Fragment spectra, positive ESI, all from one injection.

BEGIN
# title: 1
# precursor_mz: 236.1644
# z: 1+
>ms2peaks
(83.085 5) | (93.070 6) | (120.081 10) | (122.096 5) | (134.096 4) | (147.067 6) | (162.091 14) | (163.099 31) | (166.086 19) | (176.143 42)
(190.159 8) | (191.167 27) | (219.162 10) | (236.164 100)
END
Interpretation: Composition C14H22NO2+; not identified further. Confidence 0.99. Retention time: 12.0 min.
Peak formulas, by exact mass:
- 236.164 = C14H22NO2+ precursor
- 219.162 = C14H21NO+•
- 191.167 = C13H21N+•
- 190.159 = C13H20N+ (loss of CH2O2)
- 176.143 = C12H18N+ (loss of C2H4O2)
- 166.086 = C9H12NO2+ (loss of C5H10)
- 163.099 = C10H13NO+•
- 162.091 = C10H12NO+ (loss of C4H10O)
- 147.067 = C9H9NO+•
- 134.096 = C9H12N+
- 122.096 = C8H12N+
- 120.081 = C8H10N+
- 93.070 = C7H9+
- 83.085 = C6H11+

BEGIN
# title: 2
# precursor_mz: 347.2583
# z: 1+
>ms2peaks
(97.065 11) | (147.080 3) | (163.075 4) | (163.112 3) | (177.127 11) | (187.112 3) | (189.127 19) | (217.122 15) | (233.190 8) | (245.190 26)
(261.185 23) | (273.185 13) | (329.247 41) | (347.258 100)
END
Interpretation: Composition C22H35O3+; not identified further. Confidence 0.99. Retention time: 12.0 min.
Peak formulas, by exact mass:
- 347.258 = C22H35O3+ precursor
- 329.247 = C22H33O2+ (loss of H2O)
- 273.185 = C18H25O2+ (loss of C4H10O)
- 261.185 = C17H25O2+ (loss of C5H10O)
- 245.190 = C17H25O+
- 233.190 = C16H25O+
- 217.122 = C14H17O2+
- 189.127 = C13H17O+
- 187.112 = C13H15O+
- 177.127 = C12H17O+
- 163.112 = C11H15O+
- 163.075 = C10H11O2+
- 147.080 = C10H11O+
- 97.065 = C6H9O+

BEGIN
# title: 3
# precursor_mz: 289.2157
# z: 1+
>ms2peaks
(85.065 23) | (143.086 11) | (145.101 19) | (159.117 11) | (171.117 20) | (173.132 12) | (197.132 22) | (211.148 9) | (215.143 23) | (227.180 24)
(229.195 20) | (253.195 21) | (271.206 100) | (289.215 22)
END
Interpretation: Composition C19H29O2+; not identified further. Confidence 1.00. Retention time: 11.9 min.
Peak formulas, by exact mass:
- 289.215 = C19H29O2+ precursor
- 271.206 = C19H27O+ (loss of H2O)
- 253.195 = C19H25+ (loss of 2 H2O)
- 229.195 = C17H25+ (loss of C2H4O2)
- 227.180 = C17H23+ (loss of C2H6O2)
- 215.143 = C15H19O+ (loss of C4H10O)
- 211.148 = C16H19+ (loss of C3H10O2)
- 173.132 = C13H17+
- 171.117 = C13H15+
- 159.117 = C12H15+
- 145.101 = C11H13+
- 143.086 = C11H11+
- 85.065 = C5H9O+

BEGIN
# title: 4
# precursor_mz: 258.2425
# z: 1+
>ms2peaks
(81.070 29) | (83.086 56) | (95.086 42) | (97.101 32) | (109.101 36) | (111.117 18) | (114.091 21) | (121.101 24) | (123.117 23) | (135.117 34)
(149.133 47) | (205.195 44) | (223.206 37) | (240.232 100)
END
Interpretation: Composition C15H32NO2+; not identified further. Confidence 1.00. Retention time: 11.8 min.
Peak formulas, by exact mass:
- 240.232 = C15H30NO+ (loss of H2O)
- 223.206 = C15H27O+ (loss of H2O + NH3)
- 205.195 = C15H25+ (loss of 2 H2O + NH3)
- 135.117 = C10H15+
- 123.117 = C9H15+
- 121.101 = C9H13+
- 114.091 = C6H12NO+
- 111.117 = C8H15+
- 109.101 = C8H13+
- 97.101 = C7H13+
- 95.086 = C7H11+
- 83.086 = C6H11+
- 81.070 = C6H9+

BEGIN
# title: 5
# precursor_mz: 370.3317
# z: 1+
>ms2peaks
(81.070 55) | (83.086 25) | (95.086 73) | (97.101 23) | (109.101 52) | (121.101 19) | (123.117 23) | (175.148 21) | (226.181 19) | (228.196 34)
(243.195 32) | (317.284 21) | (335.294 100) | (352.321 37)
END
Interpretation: Ion C22H44NO3+, likely [M+H]+ of C22H43NO3; structure open. Confidence 0.77. Retention time: 12.1 min.
Peak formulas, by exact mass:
- 352.321 = C22H42NO2+ (loss of H2O)
- 335.294 = C22H39O2+ (loss of H2O + NH3)
- 317.284 = C22H37O+ (loss of 2 H2O + NH3)
- 243.195 = C14H27O3+
- 228.196 = C13H26NO2+
- 226.181 = C13H24NO2+
- 175.148 = C13H19+
- 123.117 = C9H15+
- 121.101 = C9H13+
- 109.101 = C8H13+
- 97.101 = C7H13+
- 95.086 = C7H11+
- 83.086 = C6H11+
- 81.070 = C6H9+

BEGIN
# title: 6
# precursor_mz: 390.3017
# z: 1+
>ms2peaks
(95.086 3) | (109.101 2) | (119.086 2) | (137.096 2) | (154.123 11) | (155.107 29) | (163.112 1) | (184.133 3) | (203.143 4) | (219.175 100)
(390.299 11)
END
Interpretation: Ion C24H40NO3+, likely [M+H]+ of C24H39NO3; structure open. Likely class: Benzene and substituted derivatives. Confidence 0.95. Retention time: 11.8 min.
Peak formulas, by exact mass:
- 390.299 = C24H40NO3+ precursor
- 219.175 = C15H23O+
- 203.143 = C14H19O+
- 155.107 = C9H15O2+
- 154.123 = C9H16NO+

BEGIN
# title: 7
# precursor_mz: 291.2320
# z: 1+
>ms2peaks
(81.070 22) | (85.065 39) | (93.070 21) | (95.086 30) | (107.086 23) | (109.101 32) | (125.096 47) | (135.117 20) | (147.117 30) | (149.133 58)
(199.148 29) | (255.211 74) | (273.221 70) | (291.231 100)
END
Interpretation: Composition C19H31O2+; not identified further. Possibly formed in the source. Confidence 1.00. Retention time: 12.1 min.
Peak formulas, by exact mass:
- 291.231 = C19H31O2+ precursor
- 273.221 = C19H29O+ (loss of H2O)
- 255.211 = C19H27+ (loss of 2 H2O)
- 149.133 = C11H17+
- 147.117 = C11H15+
- 135.117 = C10H15+
- 125.096 = C8H13O+
- 109.101 = C8H13+
- 107.086 = C8H11+
- 95.086 = C7H11+
- 93.070 = C7H9+
- 85.065 = C5H9O+
- 81.070 = C6H9+

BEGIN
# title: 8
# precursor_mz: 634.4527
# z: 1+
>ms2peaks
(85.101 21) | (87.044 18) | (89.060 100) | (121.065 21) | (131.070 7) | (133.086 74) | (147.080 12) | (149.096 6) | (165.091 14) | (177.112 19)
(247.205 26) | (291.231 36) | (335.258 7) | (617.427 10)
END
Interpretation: Putatively Nonoxynol-9 (C33H60O10, [M+NH4]+): CCCCCCCCCc1ccc(OCCOCCOCCOCCOCCOCCOCCOCCOCCO)cc1. Retention time: 12.1 min.
Peak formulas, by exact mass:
- 617.427 = C33H61O10+ (loss of NH3)
- 335.258 = C21H35O3+ from *CCOCCOCCOc1ccc(CCCCCCCCC)cc1
- 291.231 = C19H31O2+ from *CCOCCOc1ccc(CCCCCCCCC)cc1
- 247.205 = C17H27O+ from *CCOc1ccc(CCCCCCCCC)cc1
- 177.112 = C8H17O4+ from *CCOCCOCCOCCO
- 165.091 = C10H13O2+
- 149.096 = C10H13O+
- 147.080 = C10H11O+
- 133.086 = C6H13O3+ from *CCOCCOCCO
- 131.070 = C6H11O3+
- 121.065 = C8H9O+
- 89.060 = C4H9O2+ from *CCOCCO
- 87.044 = C4H7O2+
- 85.101 = C6H13+ from *CCCCCC

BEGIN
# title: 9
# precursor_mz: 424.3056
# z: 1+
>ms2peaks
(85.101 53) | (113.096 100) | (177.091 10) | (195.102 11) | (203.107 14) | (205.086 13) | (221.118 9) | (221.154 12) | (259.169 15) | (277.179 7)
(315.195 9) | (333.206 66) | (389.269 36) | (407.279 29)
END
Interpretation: Ion C24H42NO5+, likely [M+NH4]+ of C24H38O5; structure open. Confidence 0.98. Retention time: 12.0 min.
Peak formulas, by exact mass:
- 407.279 = C24H39O5+ (loss of NH3)
- 389.269 = C24H37O4+ (loss of H2O + NH3)
- 277.179 = C17H25O3+
- 221.154 = C14H21O2+
- 221.118 = C13H17O3+
- 205.086 = C12H13O3+
- 203.107 = C13H15O2+
- 195.102 = C11H15O3+
- 177.091 = C11H13O2+
- 113.096 = C7H13O+
- 85.101 = C6H13+

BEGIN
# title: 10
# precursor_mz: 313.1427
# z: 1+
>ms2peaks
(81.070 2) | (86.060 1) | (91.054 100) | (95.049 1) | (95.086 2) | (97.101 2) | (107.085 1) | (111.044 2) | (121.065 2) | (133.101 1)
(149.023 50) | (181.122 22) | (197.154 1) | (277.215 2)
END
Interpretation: Composition C19H21O4+; not identified further. Confidence 1.00. Retention time: 11.9 min.
Peak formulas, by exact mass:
- 181.122 = C11H17O2+
- 149.023 = C8H5O3+
- 91.054 = C7H7+

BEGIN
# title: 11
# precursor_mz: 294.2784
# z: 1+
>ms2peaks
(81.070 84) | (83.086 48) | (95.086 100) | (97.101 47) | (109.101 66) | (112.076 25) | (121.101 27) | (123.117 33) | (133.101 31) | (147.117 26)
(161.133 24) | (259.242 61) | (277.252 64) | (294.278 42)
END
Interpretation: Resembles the [M+H]+ spectrum of FA 18:1 amide (m/z 282.2791); the precursor differs by +C. That gives C19H35NO ([M+H]+). The formula is firmer than the structure. Retention time: 12.0 min.
Peak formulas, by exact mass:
- 294.278 = C19H36NO+ precursor
- 277.252 = C19H33O+ (loss of NH3)
- 259.242 = C19H31+ (loss of H2O + NH3)
- 161.133 = C12H17+
- 147.117 = C11H15+
- 133.101 = C10H13+
- 123.117 = C9H15+
- 121.101 = C9H13+
- 112.076 = C6H10NO+
- 109.101 = C8H13+
- 97.101 = C7H13+
- 95.086 = C7H11+
- 83.086 = C6H11+
- 81.070 = C6H9+

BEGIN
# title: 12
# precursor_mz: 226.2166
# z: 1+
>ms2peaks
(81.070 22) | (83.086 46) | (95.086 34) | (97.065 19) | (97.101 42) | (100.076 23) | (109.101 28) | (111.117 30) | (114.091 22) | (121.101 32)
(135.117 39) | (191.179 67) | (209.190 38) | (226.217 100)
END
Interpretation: Best ion formula, uncertain: C14H28NO+. Confidence 0.85. Retention time: 12.0 min.
Peak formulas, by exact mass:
- 226.217 = C14H28NO+ precursor
- 209.190 = C14H25O+ (loss of NH3)
- 191.179 = C14H23+ (loss of H2O + NH3)
- 121.101 = C9H13+
- 114.091 = C6H12NO+
- 111.117 = C8H15+
- 109.101 = C8H13+
- 100.076 = C5H10NO+
- 97.101 = C7H13+
- 97.065 = C6H9O+
- 95.086 = C7H11+
- 83.086 = C6H11+
- 81.070 = C6H9+
